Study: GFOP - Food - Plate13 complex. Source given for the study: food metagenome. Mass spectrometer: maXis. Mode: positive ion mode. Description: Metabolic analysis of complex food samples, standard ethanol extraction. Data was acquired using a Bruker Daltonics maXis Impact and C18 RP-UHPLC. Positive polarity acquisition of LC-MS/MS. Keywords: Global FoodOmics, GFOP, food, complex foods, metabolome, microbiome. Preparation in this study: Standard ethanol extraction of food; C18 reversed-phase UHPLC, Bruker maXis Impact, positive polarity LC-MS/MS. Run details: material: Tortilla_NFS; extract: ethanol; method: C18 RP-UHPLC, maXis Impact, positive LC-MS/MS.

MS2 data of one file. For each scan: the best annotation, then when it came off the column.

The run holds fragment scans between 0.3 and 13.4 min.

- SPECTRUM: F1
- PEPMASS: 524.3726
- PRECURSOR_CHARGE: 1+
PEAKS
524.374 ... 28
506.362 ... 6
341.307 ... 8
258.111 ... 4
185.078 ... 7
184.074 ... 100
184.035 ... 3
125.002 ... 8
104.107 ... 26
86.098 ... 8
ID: [M+H]+ of LPC 18:0, C26H54NO7P (rule-based lipid annotation). tR 7.7 min.
Assigned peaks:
  104.107 C5H14NO+
  184.074 C5H15NO4P+
  506.362 C26H53NO6P+ loss of H2O
  524.374 C26H55NO7P+ (precursor)

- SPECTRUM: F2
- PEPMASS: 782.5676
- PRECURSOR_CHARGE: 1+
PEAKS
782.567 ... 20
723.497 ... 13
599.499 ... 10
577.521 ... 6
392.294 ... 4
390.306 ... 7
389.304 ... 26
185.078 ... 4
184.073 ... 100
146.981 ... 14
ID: Composition C42H82NNaO8P+; not identified further. tR 9.6 min.
Assigned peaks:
  146.981 C2H5NaO4P+
  577.521 C37H69O4+
  723.497 C39H73NaO8P+ loss of C3H9N
  782.567 C42H82NNaO8P+ (precursor)

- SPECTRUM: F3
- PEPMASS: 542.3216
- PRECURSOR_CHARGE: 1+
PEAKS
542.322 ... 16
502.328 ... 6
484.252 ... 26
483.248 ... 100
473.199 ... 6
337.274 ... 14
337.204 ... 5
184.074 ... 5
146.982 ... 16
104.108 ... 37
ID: C26H50NNaO7P+; most likely C26H50NO7P as [M+Na]+. No structure assigned. tR 6.8 min.
Assigned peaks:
  104.108 C5H14NO+
  146.982 C2H5NaO4P+
  337.274 C21H37O3+
  483.248 C23H41NaO7P+ loss of C3H9N

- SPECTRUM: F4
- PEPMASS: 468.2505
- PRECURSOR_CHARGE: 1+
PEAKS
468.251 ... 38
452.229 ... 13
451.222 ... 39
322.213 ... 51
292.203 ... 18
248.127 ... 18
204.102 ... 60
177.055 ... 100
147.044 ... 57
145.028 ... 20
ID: Composition C26H34N3O5+; not identified further. Class: Cinnamic acids and derivatives. tR 4.0 min.
Assigned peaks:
  145.028 C9H5O2+
  147.044 C9H7O2+
  177.055 C10H9O3+
  204.102 C12H14NO2+
  292.203 C16H26N3O2+
  322.213 C17H28N3O3+
  451.222 C26H31N2O5+ loss of NH3
  468.251 C26H34N3O5+ (precursor)

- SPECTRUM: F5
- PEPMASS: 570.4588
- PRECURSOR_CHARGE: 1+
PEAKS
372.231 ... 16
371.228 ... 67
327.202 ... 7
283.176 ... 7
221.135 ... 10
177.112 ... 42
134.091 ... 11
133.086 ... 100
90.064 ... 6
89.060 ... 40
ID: C29H64NO9+; most likely C29H60O9 as [M+NH4]+. No structure assigned. tR 8.1 min.
Assigned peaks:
  89.060 C4H9O2+
  133.086 C6H13O3+
  177.112 C8H17O4+
  283.176 C12H27O7+
  327.202 C14H31O8+
  371.228 C16H35O9+
Ranked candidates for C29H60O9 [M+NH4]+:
  CCCCCCCCCCCC(C)OCCOCCOCCOCCOCCOCCOCCOCCO, p=26%
  CCCCCCCCCCCCCOCCOCCOCCOCCOCCOCCOCCOCCO, p=14%
  CCCCCCCCCCC(CC)OCCOCCOCCOCCOCCOCCOCCOCCO (in silico), p=4%
  CCCCCCC(CCCCCC)OCCOCCOCCOCCOCCOCCOCCOCCO (in silico), p=3%
  other, p=53%

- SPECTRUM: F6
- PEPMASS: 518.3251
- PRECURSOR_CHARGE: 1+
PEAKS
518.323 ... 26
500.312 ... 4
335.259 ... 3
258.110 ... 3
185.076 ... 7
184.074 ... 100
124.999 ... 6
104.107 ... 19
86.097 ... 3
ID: LPC 18:3, C26H48NO7P, [M+H]+; lysophosphatidylcholine by its class-specific fragments. The chain is known only by its carbons and double bonds. tR 6.5 min.
Assigned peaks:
  104.107 C5H14NO+
  124.999 C2H6O4P+
  184.074 C5H15NO4P+
  518.323 C26H49NO7P+ (precursor)

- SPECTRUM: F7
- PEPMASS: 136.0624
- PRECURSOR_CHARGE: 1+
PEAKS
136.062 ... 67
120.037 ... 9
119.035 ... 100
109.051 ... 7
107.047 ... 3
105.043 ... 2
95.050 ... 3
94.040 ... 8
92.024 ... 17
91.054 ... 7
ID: Composition C5H6N5+; not identified further. tR 0.4 min.
Assigned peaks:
  92.024 C4H2N3+ loss of CH4N2
  94.040 C4H4N3+ loss of CH2N2
  109.051 C4H5N4+ loss of HCN
  119.035 C5H3N4+ loss of NH3
  136.062 C5H6N5+ (precursor)

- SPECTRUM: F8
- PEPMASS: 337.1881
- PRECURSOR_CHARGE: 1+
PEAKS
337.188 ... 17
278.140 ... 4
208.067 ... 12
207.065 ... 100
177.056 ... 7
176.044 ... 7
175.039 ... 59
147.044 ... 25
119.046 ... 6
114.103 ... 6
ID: Sinapoylagmatine, COc1cc(C=CC(=O)NCCCCN=C(N)N)cc(OC)c1O or a close isomer (C16H24N4O4, [M+H]+). tR 2.7 min.
Assigned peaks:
  114.103 C5H12N3+
  119.046 C3H7N2O3+
  147.044 C9H7O2+
  175.039 C10H7O3+
  207.065 C11H11O4+
  278.140 C15H20NO4+ loss of CH5N3
  337.188 C16H25N4O4+ (precursor)
Ranked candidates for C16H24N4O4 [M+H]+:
  Sinapoylagmatine, COc1cc(C=CC(=O)NCCCCN=C(N)N)cc(OC)c1O, p=33%
  other, p=67%

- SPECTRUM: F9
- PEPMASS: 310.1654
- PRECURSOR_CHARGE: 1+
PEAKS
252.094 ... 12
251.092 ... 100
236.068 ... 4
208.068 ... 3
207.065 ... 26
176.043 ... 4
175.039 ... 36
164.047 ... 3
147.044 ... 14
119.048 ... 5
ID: Sinapine, C16H24NO5, [M]+, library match (level 2). SMILES COc1cc(C=CC(=O)OCC[N+](C)(C)C)cc(OC)c1O. tR 3.1 min.
Assigned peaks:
  119.048 C8H7O+
  147.044 C9H7O2+ coumaroyl acylium
  207.065 C11H11O4+ (piece *C(=O)C=Cc1cc(OC)c(O)c(OC)c1)
  251.092 C13H15O5+ (piece *CCOC(=O)C=Cc1cc(OC)c(O)c(OC)c1)

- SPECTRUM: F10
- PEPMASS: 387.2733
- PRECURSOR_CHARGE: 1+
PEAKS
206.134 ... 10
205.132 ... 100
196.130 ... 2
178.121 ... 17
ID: Composition C20H36N4NaO2+; not identified further. tR 4.1 min.
Assigned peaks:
  178.121 C9H17NNaO+
  205.132 C10H18N2NaO+

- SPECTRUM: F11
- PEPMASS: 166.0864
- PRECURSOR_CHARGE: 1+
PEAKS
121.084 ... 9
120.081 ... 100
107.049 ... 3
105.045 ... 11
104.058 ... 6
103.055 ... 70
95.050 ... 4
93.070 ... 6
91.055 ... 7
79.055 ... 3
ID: [M+H]+, C9H11NO2, NC(Cc1ccccc1)C(=O)O, Phenylalanine [level 2]. tR 0.5 min.
Assigned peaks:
  79.055 C6H7+ (piece *c1ccccc1)
  91.055 C7H7+ benzyl/tropylium
  93.070 C7H9+ (piece *Cc1ccccc1)
  95.050 C6H7O+ loss of C3H5NO
  103.055 C8H7+ loss of CH5NO2
  120.081 C8H10N+ phenylalanine immonium

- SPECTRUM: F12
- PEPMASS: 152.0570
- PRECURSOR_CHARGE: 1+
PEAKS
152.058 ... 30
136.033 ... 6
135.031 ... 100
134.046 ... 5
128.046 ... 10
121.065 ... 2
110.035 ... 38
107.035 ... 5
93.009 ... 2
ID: guanine, C5H5N5O, [M+H]+, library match (level 2). SMILES Nc1nc(=O)c2[nH]cnc2[nH]1. tR 0.4 min.
Assigned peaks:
  110.035 C4H4N3O+ loss of CH2N2
  134.046 C5H4N5+ loss of H2O
  135.031 C5H3N4O+ loss of NH3
  152.058 C5H6N5O+ (precursor)

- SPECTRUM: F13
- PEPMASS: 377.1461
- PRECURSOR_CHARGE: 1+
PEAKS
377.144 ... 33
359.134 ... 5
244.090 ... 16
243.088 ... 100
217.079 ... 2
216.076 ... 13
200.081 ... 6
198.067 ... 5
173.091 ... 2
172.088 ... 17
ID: Neutral formula C17H20N4O6 ([M+H]+); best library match Riboflavin, SMILES Cc1cc2nc3c(O)nc(=O)nc-3n(CC(O)C(O)C(O)CO)c2cc1C. tR 3.3 min.
Assigned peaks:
  172.088 C10H10N3+
  198.067 C11H8N3O+
  216.076 C11H10N3O2+
  377.144 C17H21N4O6+ (precursor)

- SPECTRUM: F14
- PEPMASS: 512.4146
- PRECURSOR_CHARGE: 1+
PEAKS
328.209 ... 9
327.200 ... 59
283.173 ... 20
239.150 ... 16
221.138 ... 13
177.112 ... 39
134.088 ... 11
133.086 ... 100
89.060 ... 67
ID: C26H58NO8+; most likely C26H54O8 as [M+NH4]+. No structure assigned. tR 7.8 min.
Assigned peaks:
  89.060 C4H9O2+
  133.086 C6H13O3+
  177.112 C8H17O4+
  221.138 C10H21O5+
  239.150 C10H23O6+
Ranked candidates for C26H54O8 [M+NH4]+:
  Dodecylheptaglycol, CCCCCCCCCCCCOCCOCCOCCOCCOCCOCCOCCO, p=38%
  CCCCCCCCCCC(C)OCCOCCOCCOCCOCCOCCOCCO (in silico), p=4%
  CCCCCCCC(CCCC)OCCOCCOCCOCCOCCOCCOCCO, p=4%
  other, p=54%

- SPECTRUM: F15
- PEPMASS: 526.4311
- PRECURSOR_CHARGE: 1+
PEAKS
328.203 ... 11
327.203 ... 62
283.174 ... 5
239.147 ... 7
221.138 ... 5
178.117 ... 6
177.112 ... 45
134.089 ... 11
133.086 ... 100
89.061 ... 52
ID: C27H60NO8+; most likely C27H56O8 as [M+NH4]+. No structure assigned. Class: Organooxygen compounds. tR 8.1 min.
Assigned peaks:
  327.203 C14H31O8+
Ranked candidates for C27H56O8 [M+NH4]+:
  CCCCCCCCCCCCCOCCOCCOCCOCCOCCOCCOCCO, p=19%
  CCCCCCCCCCCC(C)OCCOCCOCCOCCOCCOCCOCCO (in silico), p=10%
  other, p=71%

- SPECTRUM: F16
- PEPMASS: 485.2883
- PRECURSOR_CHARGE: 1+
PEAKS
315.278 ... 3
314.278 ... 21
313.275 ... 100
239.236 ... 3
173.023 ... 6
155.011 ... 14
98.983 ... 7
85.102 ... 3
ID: Lipid LPG 16:0 (C22H45O9P, [M+H]+), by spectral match. tR 7.1 min.
Assigned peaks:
  155.011 C3H8O5P+
  313.275 C19H37O3+

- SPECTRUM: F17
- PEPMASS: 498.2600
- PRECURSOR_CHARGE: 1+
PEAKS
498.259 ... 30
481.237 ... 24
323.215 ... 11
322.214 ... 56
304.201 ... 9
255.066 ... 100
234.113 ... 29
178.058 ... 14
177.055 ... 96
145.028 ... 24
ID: Composition C27H36N3O6+; not identified further. tR 3.9 min.
Assigned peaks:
  145.028 C9H5O2+
  177.055 C10H9O3+
  234.113 C13H16NO3+
  255.066 C15H11O4+
  322.214 C17H28N3O3+
  498.259 C27H36N3O6+ (precursor)

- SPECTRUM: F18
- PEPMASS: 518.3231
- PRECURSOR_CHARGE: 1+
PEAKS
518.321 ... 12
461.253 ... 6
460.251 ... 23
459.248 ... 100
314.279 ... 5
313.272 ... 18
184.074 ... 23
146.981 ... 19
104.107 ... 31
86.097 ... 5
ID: [M+Na]+ of C24H50NO7P. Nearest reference: LPC 16:0; the fit is partial. tR 7.0 min.
Assigned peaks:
  86.097 C5H12N+
  104.107 C5H14NO+
  146.981 C2H5NaO4P+
  459.248 C21H41NaO7P+ loss of C3H9N
  518.321 C24H50NNaO7P+ (precursor)

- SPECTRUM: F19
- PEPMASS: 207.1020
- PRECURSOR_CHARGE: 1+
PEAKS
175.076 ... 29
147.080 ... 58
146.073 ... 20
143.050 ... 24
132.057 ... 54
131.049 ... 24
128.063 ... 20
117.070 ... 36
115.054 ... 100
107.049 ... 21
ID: Composition C12H15O3+; not identified further. tR 5.6 min.
Assigned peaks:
  107.049 C7H7O+
  115.054 C9H7+ loss of C3H8O3
  117.070 C9H9+ loss of C3H6O3
  128.063 C10H8+•
  131.049 C9H7O+ loss of C3H8O2
  132.057 C9H8O+•
  143.050 C10H7O+ loss of C2H8O2
  146.073 C10H10O+•
  147.080 C10H11O+ loss of C2H4O2
  175.076 C11H11O2+ loss of CH4O
Ranked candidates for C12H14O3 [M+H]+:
  1,3-dimethoxy-5,6-dihydronaphthalen-2-ol, COc1cc2c(c(OC)c1O)C=CCC2, p=7%
  4-[(1E)-buta-1,3-dienyl]-2,6-dimethoxyphenol, C=CC=Cc1cc(OC)c(O)c(OC)c1, p=5%
  other, p=88%

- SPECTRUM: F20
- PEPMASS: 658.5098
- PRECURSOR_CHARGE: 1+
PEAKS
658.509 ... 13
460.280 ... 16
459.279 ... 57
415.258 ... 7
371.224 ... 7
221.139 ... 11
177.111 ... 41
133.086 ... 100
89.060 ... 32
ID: C33H72NO11+; most likely C33H68O11 as [M+NH4]+. No structure assigned. tR 8.1 min.
Assigned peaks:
  89.060 C4H9O2+
  133.086 C6H13O3+
  221.139 C10H21O5+
  459.279 C20H43O11+
  658.509 C33H72NO11+ (precursor)
Ranked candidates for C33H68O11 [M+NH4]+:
  CCCCCCCCCCCC(C)OCCOCCOCCOCCOCCOCCOCCOCCOCCOCCO, p=13%
  C13-Alcohol-10-ethoxylate, CCCCCCCCCCCCCOCCOCCOCCOCCOCCOCCOCCOCCOCCOCCO, p=11%
  other, p=76%

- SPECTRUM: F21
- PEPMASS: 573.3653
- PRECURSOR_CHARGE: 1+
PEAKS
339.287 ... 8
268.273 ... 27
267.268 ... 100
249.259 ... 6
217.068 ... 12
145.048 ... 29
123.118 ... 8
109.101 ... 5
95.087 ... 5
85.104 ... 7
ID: C30H53O10+; most likely C30H52O10 as [M+H]+. No structure assigned. This ion alone may not settle the call. tR 10.0 min.
Assigned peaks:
  95.087 C7H11+
  109.101 C8H13+
  123.118 C9H15+
  267.268 C18H35O+

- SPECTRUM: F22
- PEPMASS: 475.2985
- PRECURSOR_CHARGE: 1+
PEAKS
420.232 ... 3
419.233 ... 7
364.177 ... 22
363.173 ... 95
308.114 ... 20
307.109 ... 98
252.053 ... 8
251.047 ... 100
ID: C28H44O4P+; most likely C28H43O4P as [M+H]+. No structure assigned. tR 8.3 min.
Assigned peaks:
  251.047 C12H12O4P+
  307.109 C16H20O4P+
  363.173 C20H28O4P+
Ranked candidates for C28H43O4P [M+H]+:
  bis(2,4-ditert-butylphenyl) hydrogen phosphate, CC(C)(C)c1ccc(OP(=O)(O)Oc2ccc(C(C)(C)C)cc2C(C)(C)C)c(C(C)(C)C)c1, p=30%
  bis(2,6-ditert-butylphenyl) hydrogen phosphate, CC(C)(C)c1cccc(C(C)(C)C)c1OP(=O)(O)Oc1c(C(C)(C)C)cccc1C(C)(C)C, p=7%
  CC(C)(C)CC(C)(C)c1ccc(OP(=O)(O)Oc2ccc(C(C)(C)CC(C)(C)C)cc2)cc1, p=4%
  bis(3,5-ditert-butylphenyl) hydrogen phosphate, CC(C)(C)c1cc(OP(=O)(O)Oc2cc(C(C)(C)C)cc(C(C)(C)C)c2)cc(C(C)(C)C)c1, p=3%
  other, p=56%

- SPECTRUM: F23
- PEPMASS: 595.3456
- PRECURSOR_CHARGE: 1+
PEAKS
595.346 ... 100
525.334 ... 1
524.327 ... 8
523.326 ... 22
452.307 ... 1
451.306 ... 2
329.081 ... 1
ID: C30H52NaO10+; most likely C30H52O10 as [M+Na]+. No structure assigned. Class: Carboxylic acids and derivatives. tR 9.9 min.
Ranked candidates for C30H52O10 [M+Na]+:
  CC(C)CCCCCCCCCCCCCCC(=O)OC(C)C(=O)OC(C)C(=O)OC(C)C(=O)OC(C)C(=O)O, p=23%
  CCCCCCCCCCCCCCCCCC(=O)OC(C)C(=O)OC(C)C(=O)OC(C)C(=O)OC(C)C(=O)O, p=15%
  other, p=62%

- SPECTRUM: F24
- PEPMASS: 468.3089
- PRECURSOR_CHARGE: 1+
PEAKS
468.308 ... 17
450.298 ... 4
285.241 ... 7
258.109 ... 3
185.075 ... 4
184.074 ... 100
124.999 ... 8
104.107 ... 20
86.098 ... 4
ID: lysophosphatidylcholine; LPC 14:0; C22H46NO7P; [M+H]+. tR 6.4 min.
Assigned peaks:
  104.107 C5H14NO+
  184.074 C5H15NO4P+
  468.308 C22H47NO7P+ (precursor)

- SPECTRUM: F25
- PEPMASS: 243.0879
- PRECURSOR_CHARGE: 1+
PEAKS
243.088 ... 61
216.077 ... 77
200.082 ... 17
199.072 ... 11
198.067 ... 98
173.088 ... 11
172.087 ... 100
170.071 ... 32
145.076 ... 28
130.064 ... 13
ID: C12H10N4O2, seen as [M+H]+. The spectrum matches lumichrome, Cc1cc2nc3[nH]c(=O)[nH]c(=O)c3nc2cc1C (MSI level 2). tR 4.0 min.
Assigned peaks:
  145.076 C9H9N2+ loss of C3H2N2O2
  170.071 C10H8N3+ loss of C2H3NO2
  172.087 C10H10N3+ loss of C2HNO2
  198.067 C11H8N3O+ loss of CH3NO
  200.082 C11H10N3O+ loss of HNCO
  216.077 C11H10N3O2+ loss of HCN
  243.088 C12H11N4O2+ (precursor)

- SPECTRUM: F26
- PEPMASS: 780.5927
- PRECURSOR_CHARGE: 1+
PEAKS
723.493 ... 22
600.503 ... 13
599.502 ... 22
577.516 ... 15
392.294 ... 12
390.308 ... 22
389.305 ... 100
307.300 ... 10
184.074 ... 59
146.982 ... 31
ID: Composition C45H83NO7P+; not identified further. Class: Glycerophospholipids. tR 9.7 min.
Assigned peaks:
  184.074 C5H15NO4P+
  307.300 C21H39O+
  389.305 C25H41O3+

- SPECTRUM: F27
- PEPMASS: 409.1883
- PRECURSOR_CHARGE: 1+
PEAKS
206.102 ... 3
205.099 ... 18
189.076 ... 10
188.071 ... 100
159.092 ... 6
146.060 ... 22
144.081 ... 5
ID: Composition C22H25N4O4+; not identified further. tR 0.9 min.
Assigned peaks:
  144.081 C10H10N+
  146.060 C9H8NO+
  159.092 C10H11N2+
  188.071 C11H10NO2+
Ranked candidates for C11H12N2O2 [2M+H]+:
  Tryptophan, NC(Cc1c[nH]c2ccccc12)C(=O)O, p=30%
  other, p=70%

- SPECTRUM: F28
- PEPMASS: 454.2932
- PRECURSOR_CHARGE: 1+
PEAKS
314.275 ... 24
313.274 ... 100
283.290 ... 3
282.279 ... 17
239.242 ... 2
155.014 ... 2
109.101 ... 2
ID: Level 3: LPE 16:0 | C21H44NO7P | [M+H]+. tR 7.0 min.
Assigned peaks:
  282.279 C18H36NO+
  313.274 C19H37O3+

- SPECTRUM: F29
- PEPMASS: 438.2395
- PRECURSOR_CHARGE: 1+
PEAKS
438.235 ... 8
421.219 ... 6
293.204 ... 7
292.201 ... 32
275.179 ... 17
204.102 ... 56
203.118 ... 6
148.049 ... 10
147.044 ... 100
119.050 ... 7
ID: Formula C25H31N3O4, ion [M+H]+. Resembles Dicoumaroyl Spermidine (O=C(C=Cc1ccc(O)cc1)NCCCCNCCCNC(=O)C=Cc1ccc(O)cc1) but not peak for peak; possibly an isomer. tR 3.8 min.
Assigned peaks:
  119.050 C8H7O+
  147.044 C9H7O2+
  203.118 C12H15N2O+
  204.102 C12H14NO2+
  275.179 C21H23+
  292.201 C16H26N3O2+
  438.235 C25H32N3O4+ (precursor)

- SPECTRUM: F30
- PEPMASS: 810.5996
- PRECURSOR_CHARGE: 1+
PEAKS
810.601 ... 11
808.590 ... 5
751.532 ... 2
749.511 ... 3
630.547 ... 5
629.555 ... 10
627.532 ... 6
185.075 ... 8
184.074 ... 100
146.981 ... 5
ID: C46H85NO8P+; most likely C46H84NO8P as [M+H]+. No structure assigned. tR 9.7 min.
Assigned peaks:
  184.074 C5H15NO4P+
  629.555 C44H71NO+•
  630.547 C40H72NO4+
  810.601 C46H85NO8P+ (precursor)

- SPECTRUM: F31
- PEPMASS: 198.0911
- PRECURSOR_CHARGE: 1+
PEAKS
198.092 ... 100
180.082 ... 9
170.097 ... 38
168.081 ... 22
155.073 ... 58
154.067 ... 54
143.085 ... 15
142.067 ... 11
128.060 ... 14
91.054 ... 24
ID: Composition C13H12NO+; not identified further. tR 5.6 min.
Assigned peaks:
  91.054 C7H7+
  143.085 C11H11+ loss of C2HNO
  155.073 C11H9N+•
  168.081 C12H10N+ loss of CH2O
  170.097 C12H12N+ loss of CO
  180.082 C13H10N+ loss of H2O
  198.092 C13H12NO+ (precursor)
